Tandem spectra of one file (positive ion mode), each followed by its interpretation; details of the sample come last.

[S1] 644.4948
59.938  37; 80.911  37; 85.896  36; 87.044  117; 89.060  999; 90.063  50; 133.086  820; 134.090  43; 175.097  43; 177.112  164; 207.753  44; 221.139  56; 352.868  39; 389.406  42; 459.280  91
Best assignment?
Ion C32H70NO11+, likely [M+NH4]+ of C32H66O11; structure open. Likely class: Organooxygen compounds. Estimated probability 0.88. RT = 5.9 min.
Ranked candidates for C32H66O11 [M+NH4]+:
CCCCCCCCCCCCOCCOCCOCCOCCOCCOCCOCCOCCOCCOCCO: 37%
CC(C)CC(C)CC(CC(C)C)OCCOCCOCCOCCOCCOCCOCCOCCOCCOCCO: 6%
CCCCCCCCCCC(C)OCCOCCOCCOCCOCCOCCOCCOCCOCCOCCO (in silico): 4%
not listed: 53%
Peak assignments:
87.044 C4H7O2+
89.060 C4H9O2+
133.086 C6H13O3+
175.097 C8H15O4+
177.112 C8H17O4+
221.139 C10H21O5+
459.280 C20H43O11+

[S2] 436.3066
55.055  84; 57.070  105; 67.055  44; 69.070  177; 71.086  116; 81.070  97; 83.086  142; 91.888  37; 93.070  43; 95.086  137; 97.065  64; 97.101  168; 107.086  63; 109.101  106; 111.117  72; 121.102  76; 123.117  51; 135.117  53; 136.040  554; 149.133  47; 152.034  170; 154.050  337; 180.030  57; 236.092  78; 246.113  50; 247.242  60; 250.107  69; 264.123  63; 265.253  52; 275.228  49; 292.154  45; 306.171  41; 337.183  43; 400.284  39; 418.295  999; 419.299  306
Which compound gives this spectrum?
Composition C25H42NO5+; not identified further. Likely class: Benzene and substituted derivatives. Estimated probability 1.00. RT = 5.9 min.
Peak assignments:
55.055 C4H7+
57.070 C4H9+
67.055 C5H7+
69.070 C5H9+
71.086 C5H11+
81.070 C6H9+
83.086 C6H11+
93.070 C7H9+
95.086 C7H11+
97.065 C6H9O+
97.101 C7H13+
107.086 C8H11+
109.101 C8H13+
111.117 C8H15+
121.102 C9H13+
123.117 C9H15+
135.117 C10H15+
136.040 C7H6NO2+
149.133 C11H17+
152.034 C7H6NO3+
154.050 C7H8NO3+
180.030 C8H6NO4+
236.092 C12H14NO4+
247.242 C18H31+
250.107 C13H16NO4+
264.123 C14H18NO4+
265.253 C18H33O+
292.154 C16H22NO4+
306.171 C17H24NO4+
418.295 C25H40NO4+ (loss of H2O)

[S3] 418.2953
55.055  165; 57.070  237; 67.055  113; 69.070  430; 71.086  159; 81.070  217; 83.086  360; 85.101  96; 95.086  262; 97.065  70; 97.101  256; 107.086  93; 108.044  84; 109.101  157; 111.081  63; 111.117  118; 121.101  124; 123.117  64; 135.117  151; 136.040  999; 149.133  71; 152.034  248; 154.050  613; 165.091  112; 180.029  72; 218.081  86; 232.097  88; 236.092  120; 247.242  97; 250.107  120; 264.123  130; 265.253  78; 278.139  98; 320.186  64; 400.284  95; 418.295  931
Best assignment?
Composition C25H40NO4+; not identified further. Likely class: Benzene and substituted derivatives. Estimated probability 1.00. Possibly an in-source product of S2. RT = 5.9 min.
Peak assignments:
55.055 C4H7+
57.070 C4H9+
67.055 C5H7+
69.070 C5H9+
71.086 C5H11+
81.070 C6H9+
83.086 C6H11+
85.101 C6H13+
95.086 C7H11+
97.065 C6H9O+
97.101 C7H13+
107.086 C8H11+
108.044 C6H6NO+
109.101 C8H13+
111.081 C7H11O+
111.117 C8H15+
121.101 C9H13+
123.117 C9H15+
135.117 C10H15+
136.040 C7H6NO2+
149.133 C11H17+
152.034 C7H6NO3+
154.050 C7H8NO3+
165.091 C10H13O2+
180.029 C8H6NO4+
218.081 C12H12NO3+
232.097 C13H14NO3+
236.092 C12H14NO4+
247.242 C18H31+
250.107 C13H16NO4+
264.123 C14H18NO4+
265.253 C18H33O+
278.139 C15H20NO4+
320.186 C18H26NO4+ (loss of C7H14)
418.295 precursor

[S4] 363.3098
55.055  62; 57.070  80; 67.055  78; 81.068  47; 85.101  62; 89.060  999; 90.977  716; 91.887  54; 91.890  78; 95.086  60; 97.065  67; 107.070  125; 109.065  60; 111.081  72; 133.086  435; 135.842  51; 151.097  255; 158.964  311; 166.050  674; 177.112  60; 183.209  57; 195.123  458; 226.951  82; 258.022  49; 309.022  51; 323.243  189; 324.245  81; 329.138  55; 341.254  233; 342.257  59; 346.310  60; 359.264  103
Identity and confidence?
Ion C20H43O5+, likely [M+H]+ of C20H42O5; structure open. Likely class: Organooxygen compounds. Estimated probability 0.93. RT = 6.0 min.
Ranked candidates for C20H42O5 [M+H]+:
3,6,9,12-Tetraoxatetracosan-1-ol, CCCCCCCCCCCCOCCOCCOCCOCCO: 30%
2-[2-[2-[2-(3-methylundecoxy)ethoxy]ethoxy]ethoxy]ethanol, CCCCCCCCC(C)CCOCCOCCOCCOCCO: 3%
2-[2-[2-(2-dodecan-2-yloxyethoxy)ethoxy]ethoxy]ethanol, CCCCCCCCCCC(C)OCCOCCOCCOCCO: 3%
not listed: 64%
Peak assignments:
55.055 C4H7+
57.070 C4H9+
67.055 C5H7+
85.101 C6H13+
95.086 C7H11+
97.065 C6H9O+
107.070 C4H11O3+
109.065 C7H9O+
111.081 C7H11O+
151.097 C6H15O4+
195.123 C8H19O5+

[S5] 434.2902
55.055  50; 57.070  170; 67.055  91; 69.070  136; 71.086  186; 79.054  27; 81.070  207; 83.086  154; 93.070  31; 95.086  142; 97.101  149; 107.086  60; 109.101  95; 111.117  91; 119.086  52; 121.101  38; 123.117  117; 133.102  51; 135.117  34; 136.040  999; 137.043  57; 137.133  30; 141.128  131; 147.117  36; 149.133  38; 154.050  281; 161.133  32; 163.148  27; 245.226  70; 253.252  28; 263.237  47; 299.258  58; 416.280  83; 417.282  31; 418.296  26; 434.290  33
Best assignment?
Composition C25H40NO5+; not identified further. Likely class: Benzene and substituted derivatives. Estimated probability 1.00. RT = 6.1 min.
Peak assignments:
55.055 C4H7+
57.070 C4H9+
67.055 C5H7+
69.070 C5H9+
71.086 C5H11+
81.070 C6H9+
83.086 C6H11+
95.086 C7H11+
97.101 C7H13+
107.086 C8H11+
109.101 C8H13+
111.117 C8H15+
119.086 C9H11+
123.117 C9H15+
133.102 C10H13+
136.040 C7H6NO2+
141.128 C9H17O+
154.050 C7H8NO3+
245.226 C18H29+
263.237 C18H31O+
299.258 C18H35O3+
416.280 C25H38NO4+ (loss of H2O)
434.290 precursor

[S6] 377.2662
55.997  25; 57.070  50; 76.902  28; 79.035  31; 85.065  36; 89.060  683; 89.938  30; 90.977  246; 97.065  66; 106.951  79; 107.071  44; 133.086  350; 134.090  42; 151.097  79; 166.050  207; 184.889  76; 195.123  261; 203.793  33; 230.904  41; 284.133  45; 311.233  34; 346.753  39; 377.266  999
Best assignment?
Lipid MG 18:2 (C21H38O4, [M+Na]+); chains and positions are not fixed. This ion alone may not settle the call. Estimated probability 0.93. RT = 6.3 min.
Peak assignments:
57.070 C4H9+
85.065 C5H9O+
97.065 C6H9O+
107.071 C4H11O3+
151.097 C6H15O4+
377.266 precursor

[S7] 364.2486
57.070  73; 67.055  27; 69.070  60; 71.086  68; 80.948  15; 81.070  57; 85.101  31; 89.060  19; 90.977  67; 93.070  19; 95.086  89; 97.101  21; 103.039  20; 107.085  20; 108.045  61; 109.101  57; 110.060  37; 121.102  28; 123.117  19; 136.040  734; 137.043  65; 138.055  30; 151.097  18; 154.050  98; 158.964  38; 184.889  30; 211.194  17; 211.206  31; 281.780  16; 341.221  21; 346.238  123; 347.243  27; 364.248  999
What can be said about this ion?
Composition C21H34NO4+; not identified further. Likely class: Benzene and substituted derivatives. Estimated probability 1.00. RT = 6.3 min.
Peak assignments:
57.070 C4H9+
69.070 C5H9+
71.086 C5H11+
81.070 C6H9+
85.101 C6H13+
95.086 C7H11+
108.045 C6H6NO+
109.101 C8H13+
110.060 C6H8NO+
136.040 C7H6NO2+
138.055 C7H8NO2+
154.050 C7H8NO3+
211.206 C14H27O+
346.238 C21H32NO3+ (loss of H2O)
364.248 precursor

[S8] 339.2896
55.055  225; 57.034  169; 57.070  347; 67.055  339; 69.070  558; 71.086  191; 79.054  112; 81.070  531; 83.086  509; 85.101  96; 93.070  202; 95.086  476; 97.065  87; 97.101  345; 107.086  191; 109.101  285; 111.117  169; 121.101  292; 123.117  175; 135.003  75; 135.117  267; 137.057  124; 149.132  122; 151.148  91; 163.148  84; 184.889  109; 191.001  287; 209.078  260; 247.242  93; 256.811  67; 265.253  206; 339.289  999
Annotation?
Ion C21H39O3+, likely [M+H-H2O]+ of C21H40O4; structure open. Likely class: Glycerolipids. Estimated probability 0.96. RT = 6.7 min.
Peak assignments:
55.055 C4H7+
57.034 C3H5O+
57.070 C4H9+
67.055 C5H7+
69.070 C5H9+
71.086 C5H11+
79.054 C6H7+
81.070 C6H9+
83.086 C6H11+
85.101 C6H13+
93.070 C7H9+
95.086 C7H11+
97.065 C6H9O+
97.101 C7H13+
107.086 C8H11+
109.101 C8H13+
111.117 C8H15+
121.101 C9H13+
123.117 C9H15+
135.117 C10H15+
149.132 C11H17+
151.148 C11H19+
163.148 C12H19+
247.242 C18H31+ (loss of C3H8O3)
265.253 C18H33O+ (loss of C3H6O2)
339.289 precursor

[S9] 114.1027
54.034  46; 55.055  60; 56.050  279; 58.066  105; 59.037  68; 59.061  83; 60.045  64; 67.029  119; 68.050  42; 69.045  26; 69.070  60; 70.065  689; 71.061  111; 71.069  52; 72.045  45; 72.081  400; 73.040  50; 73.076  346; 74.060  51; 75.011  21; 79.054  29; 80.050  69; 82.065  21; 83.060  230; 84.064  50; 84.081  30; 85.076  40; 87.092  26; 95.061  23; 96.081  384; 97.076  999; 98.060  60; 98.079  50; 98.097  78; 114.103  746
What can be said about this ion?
Composition C5H12N3+; not identified further. Estimated probability 1.00. RT = 8.1 min.
Peak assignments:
54.034 C3H4N+ (loss of C2H8N2)
55.055 C4H7+ (loss of CH5N3)
56.050 C3H6N+ (loss of C2H6N2)
58.066 C3H8N+ (loss of C2H4N2)
59.061 C2H7N2+ (loss of C3H5N)
68.050 C4H6N+ (loss of CH6N2)
70.065 C4H8N+ (loss of CH4N2)
71.061 C3H7N2+ (loss of C2H5N)
72.081 C4H10N+ (loss of CH2N2)
73.076 C3H9N2+ (loss of C2H3N)
83.060 C4H7N2+ (loss of CH5N)
97.076 C5H9N2+ (loss of NH3)
114.103 precursor

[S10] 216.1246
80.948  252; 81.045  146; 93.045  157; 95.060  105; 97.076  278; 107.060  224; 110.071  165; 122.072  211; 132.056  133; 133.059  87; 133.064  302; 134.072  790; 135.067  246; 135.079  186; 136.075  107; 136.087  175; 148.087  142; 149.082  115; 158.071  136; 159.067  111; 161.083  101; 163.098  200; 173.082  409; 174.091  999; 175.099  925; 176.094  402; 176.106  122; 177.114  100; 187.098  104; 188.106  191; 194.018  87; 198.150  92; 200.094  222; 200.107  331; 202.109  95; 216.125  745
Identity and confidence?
Tentative composition C11H14N5+. This ion alone may not settle the call. Estimated probability 0.65. RT = 8.2 min.
Peak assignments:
81.045 C4H5N2+
93.045 C5H5N2+
95.060 C5H7N2+
97.076 C5H9N2+
107.060 C6H7N2+
110.071 C5H8N3+
122.072 C6H8N3+ (loss of C5H6N2)
132.056 C7H6N3+ (loss of C4H8N2)
133.064 C7H7N3+•
134.072 C7H8N3+ (loss of C4H6N2)
135.067 C6H7N4+ (loss of C5H7N)
135.079 C7H9N3+•
136.075 C6H8N4+•
136.087 C7H10N3+ (loss of C4H4N2)
148.087 C8H10N3+ (loss of C3H4N2)
149.082 C7H9N4+ (loss of C4H5N)
158.071 C9H8N3+ (loss of C2H6N2)
159.067 C8H7N4+ (loss of C3H7N)
161.083 C8H9N4+ (loss of C3H5N)
163.098 C8H11N4+ (loss of C3H3N)
173.082 C9H9N4+ (loss of C2H5N)
174.091 C9H10N4+•
175.099 C9H11N4+ (loss of C2H3N)
176.094 C8H10N5+ (loss of C3H4)
176.106 C9H12N4+•
187.098 C10H11N4+ (loss of CH3N)
188.106 C10H12N4+•
200.094 C10H10N5+ (loss of CH4)
200.107 C11H12N4+•
216.125 precursor
